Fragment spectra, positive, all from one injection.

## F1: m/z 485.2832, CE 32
110.0707: 4
195.0629: 100 = C8H12NaO4+
254.1362: 75 = C11H21NNaO4+
ID: Composition C22H42N2NaO8+; not identified further. Estimated probability 0.97. Retention time: 3.8 min.

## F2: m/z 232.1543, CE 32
60.0810: 9 = C3H10N+
85.0285: 100 = C4H5O2+
144.1019: 3 = C7H14NO2+ loss of C4H8O2
173.0809: 26 = C8H13O4+ loss of C3H9N
232.1544: 68 = precursor
ID: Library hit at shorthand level: CAR 4:0 | C11H22NO4 | [M]+. Branching and the place of the chain on the backbone are not determined. Retention time: 3.8 min.

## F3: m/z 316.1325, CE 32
70.0652: 79 = C4H8N+
74.0599: 4
84.0445: 5 = C4H6NO+
85.0107: 12 = C4H5S+
98.0597: 3
102.0373: 53 = C4H8NS+
156.0478: 17 = C7H10NOS+
171.0950: 4
184.0415: 5
187.1078: 100 = C8H15N2O3+
199.0899: 67 = C9H15N2OS+
213.1228: 3
227.0849: 35 = C10H15N2O2S+ loss of C3H7NO2
316.1324: 84 = precursor
ID: Level 4: C13H21N3O4S | [M+H]+. Retention time: 3.8 min.

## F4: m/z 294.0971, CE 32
95.0493: 3
119.0493: 24 = C8H7O+
123.0442: 47 = C7H7O2+
130.0501: 47 = C5H8NO3+
136.0759: 12
137.0595: 2
147.0443: 29 = C9H7O2+
165.0548: 62 = C9H9O3+
202.0859: 15 = C12H12NO2+ loss of C2H4O4
248.0918: 71 = C13H14NO4+ loss of CH2O2
294.0971: 100 = precursor
ID: Level 3: related to the [M+H]+ ion of a known compound, O=C(O)C1CCCN1C(Cc1ccc(O)cc1)C(=O)O, with +O -H2 (+13.9793 Da). Ion C14H16NO6+, neutral C14H15NO6. Probably CH2 oxidized to a carbonyl; the site is not known. Treat the relationship as a lead only. Retention time: 3.8 min.

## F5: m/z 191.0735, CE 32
71.0493: 100 = C4H7O+
78.9847: 28 = CH3O2S+
93.0005: 10 = C2H5O2S+ loss of C6H10O
96.9952: 35 = CH5O3S+ loss of C7H10
103.0210: 7 = C4H7OS+ loss of C4H8O2
108.9953: 18 = C2H5O3S+ loss of C6H10
111.0111: 28 = C2H7O3S+ loss of C6H8
117.0008: 7 = C4H5O2S+ loss of C4H10O
119.0163: 10 = C4H7O2S+ loss of C4H8O
131.0163: 24 = C5H7O2S+ loss of C3H8O
133.0318: 81 = C5H9O2S+ loss of C3H6O
137.0265: 18 = C4H9O3S+ loss of C4H6
149.0267: 26 = C5H9O3S+ loss of C3H6
159.0475: 43 = C7H11O2S+ loss of CH4O
161.0624: 5 = C7H13O2S+ loss of CH2O
167.0368: 9
173.0622: 5
191.0739: 16 = precursor
ID: Precursor ion composition C8H15O3S+; no structure assigned. Retention time: 3.8 min.

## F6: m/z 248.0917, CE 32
119.0492: 8 = C8H7O+
123.0442: 15 = C7H7O2+
136.0758: 3
147.0445: 7 = C9H7O2+
165.0549: 16 = C9H9O3+ loss of C4H5NO
200.0707: 4
202.0863: 100 = C12H12NO2+ loss of CH2O2
231.0659: 4
248.0920: 18 = precursor
ID: Composition C13H14NO4+; not identified further. Estimated probability 0.95. Possibly an in-source product of F4. Retention time: 3.8 min.

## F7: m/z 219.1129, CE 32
70.0652: 100 = C4H8N+
219.1124: 12 = precursor
ID: Composition C12H15N2O2+; not identified further. Estimated probability 0.97. Retention time: 3.8 min.

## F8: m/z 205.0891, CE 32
93.0005: 26 = C2H5O2S+
95.0160: 9 = C2H7O2S+
111.0110: 100 = C2H7O3S+ loss of C7H10
117.0371: 12 = C5H9OS+ loss of C4H8O2
125.0266: 95 = C3H9O3S+ loss of C6H8
131.0159: 13 = C5H7O2S+ loss of C4H10O
133.0320: 20 = C5H9O2S+ loss of C4H8O
137.0261: 13 = C4H9O3S+ loss of C5H8
145.0316: 21 = C6H9O2S+ loss of C3H8O
147.0466: 17 = C6H11O2S+ loss of C3H6O
151.0421: 33 = C5H11O3S+ loss of C4H6
158.0395: 12
163.0423: 63 = C6H11O3S+ loss of C3H6
172.9872: 8
173.0629: 53 = C8H13O2S+ loss of CH4O
181.0532: 15
190.9956: 15
205.0903: 35 = precursor
ID: Level 4: C9H17O3S+. Retention time: 3.8 min.

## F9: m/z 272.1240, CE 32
99.0923: 5 = C5H11N2+
127.0868: 44 = C6H11N2O+
129.1026: 5 = C6H13N2O+
155.0817: 15 = C7H11N2O2+
197.0924: 100 = C9H13N2O3+ loss of C2H5NO2
254.0499: 7
257.1599: 3
258.9010: 3
272.1234: 11 = precursor
ID: Likely formula C11H17N3O5 ([M+H]+, ion C11H18N3O5+). Likely class: Carboxylic acids and derivatives. Estimated probability 0.94. Retention time: 3.8 min.

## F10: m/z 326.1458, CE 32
194.1038: 100 = C8H12N5O+
ID: Composition C13H20N5O5+; not identified further. Likely class: Purine nucleosides. Estimated probability 0.96. Retention time: 3.8 min.

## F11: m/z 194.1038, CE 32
103.9396: 1
124.0507: 5 = C5H6N3O+ loss of C3H6N2
135.0456: 1
142.0610: 1
147.9656: 1
149.0455: 3 = C6H5N4O+ loss of C2H7N
151.0981: 1 = C7H11N4+ loss of HNCO
167.0562: 1
179.0803: 1 = C7H9N5O+•
194.1038: 100 = precursor
ID: Likely formula C8H11N5O ([M+H]+, ion C8H12N5O+). Likely class: Imidazopyrimidines. Estimated probability 0.98. Retention time: 3.8 min.
Structure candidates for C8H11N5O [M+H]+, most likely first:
  2-(dimethylamino)-3-methyl-7H-purin-6-one, CN(C)c1nc(=O)c2[nH]cnc2n1C (0.24)
  CN(C)c1nc(O)c2c(ncn2C)n1 (0.14)
  2-(dimethylamino)-9-methyl-1H-purin-6-one, CN(C)c1nc2c(ncn2C)c(=O)[nH]1 (0.10)
  not listed (0.52)

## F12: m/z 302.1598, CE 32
60.0807: 8 = C3H10N+
71.0487: 7 = C4H7O+
72.0811: 4 = C4H10N+
85.0285: 35 = C4H5O2+
86.0962: 3 = C5H12N+
113.0598: 24 = C6H9O2+
126.0663: 12
141.0547: 6 = C7H9O3+
152.0561: 14 = C4H10NO5+
159.0648: 4 = C7H11O4+
197.0807: 19 = C10H13O4+
208.9594: 3
225.0759: 8 = C11H13O5+ loss of C3H11NO
243.0862: 16 = C11H15O6+ loss of C3H9N
246.9737: 3
284.0503: 4
289.0223: 4
302.1594: 100 = precursor
ID: Fragments are those of a acylcarnitine. Mass fits CAR 7:2;O2, C14H23NO6, as [M+H]+. Retention time: 3.8 min.

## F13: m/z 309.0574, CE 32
70.0652: 16 = C4H8N+
74.0059: 34 = C2H4NS+
116.0707: 100 = C5H10NO2+
165.9990: 30 = C4H8NO2S2+
170.0812: 5 = C8H12NO3+
171.0768: 4
200.0378: 37 = C8H10NO3S+
217.0645: 28 = C8H13N2O3S+ loss of C2H4O2S
218.8696: 6
246.0255: 8 = C9H12NO3S2+ loss of CH5NO2
274.0207: 7 = C10H12NO4S2+ loss of H2O + NH3
309.0568: 45 = precursor
ID: Likely formula C10H16N2O5S2 ([M+H]+, ion C10H17N2O5S2+). Estimated probability 0.99. Retention time: 3.9 min.
Structure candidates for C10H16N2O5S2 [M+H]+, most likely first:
  NC(CSSCC(=O)O)C(=O)N1CCCC1C(=O)O (in silico) (0.22)
  not listed (0.78)

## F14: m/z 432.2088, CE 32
70.0653: 13 = C4H8N+
84.0444: 14 = C4H6NO+
84.0808: 14 = C5H10N+
86.0964: 29 = C5H12N+
87.0553: 21 = C3H7N2O+
88.0392: 8 = C3H6NO2+
124.0392: 14 = C6H6NO2+
129.1023: 10 = C6H13N2O+
147.0766: 9 = C5H11N2O3+
170.0450: 29 = C7H8NO4+
183.1128: 9 = C9H15N2O2+
187.0716: 37 = C7H11N2O4+
187.1439: 11 = C9H19N2O2+
201.1235: 100 = C9H17N2O3+
204.0983: 54 = C7H14N3O4+
229.1182: 34 = C10H17N2O4+
343.1617: 10 = C14H23N4O6+ loss of C3H7NO2
344.1456: 20 = C14H22N3O7+ loss of C3H8N2O
ID: Likely formula C17H29N5O8 ([M+H]+, ion C17H30N5O8+). Estimated probability 0.98. Retention time: 3.9 min.

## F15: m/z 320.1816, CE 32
60.0446: 5 = C2H6NO+
69.0706: 3
74.0597: 5 = C3H8NO+
84.0445: 3
86.0965: 100 = C5H12N+
120.0654: 18 = C4H10NO3+
130.0500: 5 = C5H8NO3+
171.0772: 23 = C7H11N2O3+
173.1286: 33 = C8H17N2O2+
189.0890: 19 = C10H11N3O+•
201.1233: 39 = C9H17N2O3+
207.0975: 39 = C7H15N2O5+
219.8641: 3
284.1588: 16
ID: Likely formula C13H25N3O6 ([M+H]+, ion C13H26N3O6+). Estimated probability 0.98. Retention time: 3.9 min.
Structure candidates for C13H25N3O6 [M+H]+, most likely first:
  Leu-Ser-Thr, CC(C)CC(N)C(=O)NC(CO)C(=O)NC(C(=O)O)C(C)O (0.21)
  Ile-Ser-Thr, CCC(C)C(N)C(=O)NC(CO)C(=O)NC(C(=O)O)C(C)O (0.04)
  not listed (0.75)

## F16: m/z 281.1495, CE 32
119.0491: 5 = C8H7O+
130.0501: 3
136.0758: 100 = C8H10NO+ tyrosine immonium
281.1511: 8 = precursor
ID: Tyrosyl-Valine, C14H20N2O4, [M+H]+, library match (level 2). SMILES CC(C)C(NC(=O)C(N)Cc1ccc(O)cc1)C(=O)O. Retention time: 3.9 min.

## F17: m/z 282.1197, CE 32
136.0766: 5 = C8H10NO+
137.0793: 7
150.0776: 100 = C6H8N5+
282.1188: 24 = precursor
ID: Composition C11H16N5O4+; not identified further. Estimated probability 1.00. Retention time: 3.9 min.

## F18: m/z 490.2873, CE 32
74.0601: 5 = C3H8NO+
84.0808: 36 = C5H10N+
102.0550: 3
129.1023: 100 = C6H13N2O+
140.0704: 8 = C7H10NO2+
147.1126: 7 = C6H15N2O2+
168.0657: 4 = C8H10NO3+
203.1026: 14 = C8H15N2O4+
231.0973: 7 = C9H15N2O5+
240.1344: 9 = C11H18N3O3+
243.1703: 8 = C12H23N2O3+
260.1967: 40 = C12H26N3O3+
359.1923: 4
377.2038: 3
490.2867: 46 = precursor
ID: Likely formula C21H39N5O8 ([M+H]+, ion C21H40N5O8+). Estimated probability 1.00. Retention time: 3.9 min.
Structure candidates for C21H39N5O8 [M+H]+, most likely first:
  CC(C)CC(NC(=O)C(CCCCN)NC(=O)C(CCC(=O)O)NC(=O)C(N)C(C)O)C(=O)O (in silico) (0.10)
  CCC(C)C(NC(=O)C(CCCCN)NC(=O)C(CCC(=O)O)NC(=O)C(N)C(C)O)C(=O)O (in silico) (0.03)
  not listed (0.87)

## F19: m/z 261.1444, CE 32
84.0445: 53 = C4H6NO+
84.0809: 16 = C5H10N+
85.0846: 10
86.0965: 61 = C5H12N+
102.0552: 17 = C4H8NO2+
129.0661: 6 = C5H9N2O2+
129.1020: 3
130.1057: 3
132.1021: 85 = C6H14NO2+
141.0661: 7 = C6H9N2O2+
197.1287: 98 = C10H17N2O2+ loss of CH2O2 + H2O
225.1241: 10 = C11H17N2O3+ loss of 2 H2O
243.1340: 100 = C11H19N2O4+ loss of H2O
244.1750: 5
ID: Likely formula C11H20N2O5 ([M+H]+, ion C11H21N2O5+). Estimated probability 0.96. Retention time: 3.9 min.
Structure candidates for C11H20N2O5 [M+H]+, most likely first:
  Glu-Leu, CC(C)CC(NC(=O)C(N)CCC(=O)O)C(=O)O (0.50)
  glutamylisoleucine, CCC(C)C(NC(=O)C(N)CCC(=O)O)C(=O)O (0.04)
  not listed (0.46)

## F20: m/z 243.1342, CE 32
84.0445: 69 = C4H6NO+
84.0809: 18 = C5H10N+
86.0965: 100 = C5H12N+
104.1072: 3
129.0657: 8 = C5H9N2O2+
132.1021: 93 = C6H14NO2+
141.0660: 8
197.1287: 89 = C10H17N2O2+ loss of CH2O2
225.1242: 5 = C11H17N2O3+ loss of H2O
243.1337: 23 = precursor
ID: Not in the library, but it fragments like Pyroglutamylvaline (CC(C)C(NC(=O)C1CCC(=O)N1)C(=O)O) offset by +14.0157 = +CH2. That gives C11H18N2O4 ([M+H]+). Probably one more CH2 (methylated form or homolog); the site is not known. The link is tentative. May be an in-source fragment of F19. Retention time: 3.9 min.

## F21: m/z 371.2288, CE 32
84.0445: 4
84.0808: 21 = C5H10N+
86.0965: 5 = C5H12N+
129.1023: 100 = C6H13N2O+
139.0866: 4 = C7H11N2O+
195.1124: 3
222.1235: 11 = C11H16N3O2+
223.1069: 5 = C11H15N2O3+
240.1341: 44 = C11H18N3O3+
258.1445: 13 = C11H20N3O4+
270.1813: 3
353.2181: 3
371.2285: 52 = precursor
ID: Composition C17H31N4O5+; not identified further. Estimated probability 1.00. Retention time: 3.9 min.

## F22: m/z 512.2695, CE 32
56.9147: 3
86.0965: 4 = C5H12N+
110.0714: 6 = C5H8N3+
129.1018: 2 = C6H13N2O+
151.0844: 16 = C6H12N2NaO+
169.0947: 3 = C6H14N2NaO2+
209.0518: 2 = C4H9N4O6+
227.0639: 15 = C7H12N2NaO5+
236.0532: 3 = C9H11NNaO5+
253.0788: 4
271.0905: 19 = C9H16N2NaO6+
282.1786: 15 = C12H25N3NaO3+
337.1482: 8 = C13H22N4NaO5+
355.1586: 9 = C13H24N4NaO6+
381.1740: 15 = C15H26N4NaO6+
399.1854: 21 = C15H28N4NaO7+
468.2434: 10 = C19H35N5NaO7+ loss of C2H4O
512.2696: 100 = precursor
ID: Likely formula C21H39N5O8 ([M+Na]+, ion C21H39N5NaO8+). Estimated probability 0.99. Retention time: 3.9 min.

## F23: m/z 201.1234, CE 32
73.0285: 9 = C3H5O2+
85.0399: 3
86.0965: 100 = C5H12N+
88.0394: 7 = C3H6NO2+
96.0809: 6 = C6H10N+
98.0237: 14 = C4H4NO2+
100.0395: 14 = C4H6NO2+
113.1074: 7 = C6H13N2+ loss of C3H4O3
138.0914: 16 = C8H12NO+ loss of CH5NO2
141.1021: 40 = C7H13N2O+ loss of C2H4O2
142.0862: 5 = C7H12NO2+ loss of C2H5NO
156.1021: 49 = C8H14NO2+ loss of CH3NO
183.1129: 13 = C9H15N2O2+ loss of H2O
184.0970: 13 = C9H14NO3+ loss of NH3
201.1236: 52 = precursor
ID: Composition C9H17N2O3+; not identified further. Possibly formed in the source. Estimated probability 0.98. Retention time: 3.9 min.

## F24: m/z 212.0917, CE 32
69.0700: 51 = C5H9+
73.0285: 4 = C3H5O2+
73.0648: 5 = C4H9O+
97.0646: 3
98.0237: 21 = C4H4NO2+
110.0238: 100 = C5H4NO2+
124.0395: 20 = C6H6NO2+ loss of C4H8O2
166.0863: 95 = C9H12NO2+ loss of CH2O2
212.0921: 8 = precursor
ID: Composition C10H14NO4+; not identified further. Estimated probability 1.00. Retention time: 3.9 min.

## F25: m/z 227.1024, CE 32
56.0499: 3 = C3H6N+
70.0652: 23 = C4H8N+ pyrrolinium (proline/pyrrolidine immonium)
84.0445: 45 = C4H6NO+ (piece *C1CCC(=O)N1)
116.0707: 100 = C5H10NO2+
129.1021: 3
144.9975: 4
181.0973: 17 = C9H13N2O2+ loss of CH2O2
183.9127: 5
209.0920: 12 = C10H13N2O3+ loss of H2O
227.1027: 43 = precursor
ID: C10H14N2O4, seen as [M+H]+. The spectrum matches PyroGlu-Pro, O=C1CCC(C(=O)N2CCCC2C(=O)O)N1 (MSI level 2). Retention time: 3.9 min.

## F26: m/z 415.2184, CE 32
70.0651: 12 = C4H8N+
84.0443: 32 = C4H6NO+
84.0807: 40 = C5H10N+
86.0964: 29 = C5H12N+
110.0708: 26 = C5H8N3+
129.1027: 15 = C6H13N2O+
155.0516: 9
155.0817: 76 = C7H11N2O2+
266.1143: 63 = C12H16N3O4+
302.1360: 38
369.2132: 11 = C17H29N4O5+ loss of CH2O2
371.2347: 16
398.1935: 12 = C18H28N3O7+ loss of NH3
415.2175: 100 = precursor
ID: Composition C18H31N4O7+; not identified further. Estimated probability 1.00. Retention time: 4.0 min.

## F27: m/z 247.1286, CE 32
69.0700: 6 = C5H9+
70.0292: 6 = C3H4NO+
86.0964: 74 = C5H12N+
88.0394: 55 = C3H6NO2+
110.0238: 8 = C5H4NO2+
113.1070: 5 = C6H13N2+
132.1021: 100 = C6H14NO2+
141.1023: 35 = C7H13N2O+
156.1031: 5
166.0865: 40 = C9H12NO2+ loss of CH7NO3
183.1142: 19
184.0963: 6 = C9H14NO3+ loss of CH5NO2
187.1081: 27 = C8H15N2O3+ loss of C2H4O2
201.1237: 83 = C9H17N2O3+ loss of CH2O2
201.1635: 7
212.0919: 38 = C10H14NO4+ loss of H2O + NH3
229.1181: 15 = C10H17N2O4+ loss of H2O
247.1281: 28 = precursor
ID: Formula C10H18N2O5, ion [M+H]+. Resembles aspartylleucine (CC(C)CC(NC(=O)C(N)CC(=O)O)C(=O)O) but not peak for peak; possibly an isomer. Retention time: 4.0 min.

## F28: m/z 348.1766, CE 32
69.0698: 3
84.0444: 4
86.0965: 100 = C5H12N+
136.0620: 6
219.1342: 18 = C9H19N2O4+
243.1332: 18 = C11H19N2O4+
348.1754: 5 = precursor
ID: Likely formula C14H25N3O7 ([M+H]+, ion C14H26N3O7+). Estimated probability 0.97. Retention time: 4.0 min.
Structure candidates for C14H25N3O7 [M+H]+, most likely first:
  CC(C)CC(NC(=O)CCC(N)C(=O)O)C(=O)NC(CO)C(=O)O (0.08)
  Ile-Glu-Ser, CCC(C)C(N)C(=O)NC(CCC(=O)O)C(=O)NC(CO)C(=O)O (0.04)
  CCC(C)C(NC(=O)CCC(N)C(=O)O)C(=O)NC(CO)C(=O)O (in silico) (0.04)
  not listed (0.84)

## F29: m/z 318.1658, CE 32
70.0289: 4 = C3H4NO+
86.0965: 64 = C5H12N+
90.0551: 13 = C3H8NO2+
159.0766: 22 = C6H11N2O3+
187.0717: 4
205.0820: 100 = C7H13N2O5+
229.1183: 16 = C10H17N2O4+ loss of C3H7NO2
318.1662: 15 = precursor
ID: Likely formula C13H23N3O6 ([M+H]+, ion C13H24N3O6+). Estimated probability 0.99. Retention time: 4.0 min.
Structure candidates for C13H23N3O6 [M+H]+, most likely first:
  Leu-Asp-Ala, CC(C)CC(N)C(=O)NC(CC(=O)O)C(=O)NC(C)C(=O)O (0.07)
  Ile-Asp-Ala, CCC(C)C(N)C(=O)NC(CC(=O)O)C(=O)NC(C)C(=O)O (0.07)
  not listed (0.86)

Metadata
Organism: Homo sapiens
MS platform: Thermo Q Exactive HF-X Orbitrap
Preparation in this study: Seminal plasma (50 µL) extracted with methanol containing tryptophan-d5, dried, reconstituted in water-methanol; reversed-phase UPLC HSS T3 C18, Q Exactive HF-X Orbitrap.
Sample: material: seminal plasma; clinical group: normal semen quality; birth outcome: Live birth; seminal quality: NSQ; chromatography: Reversed phase; Acquity UPLC HSS T3 C18 (100 x 2.1mm, 1.8um)
Project: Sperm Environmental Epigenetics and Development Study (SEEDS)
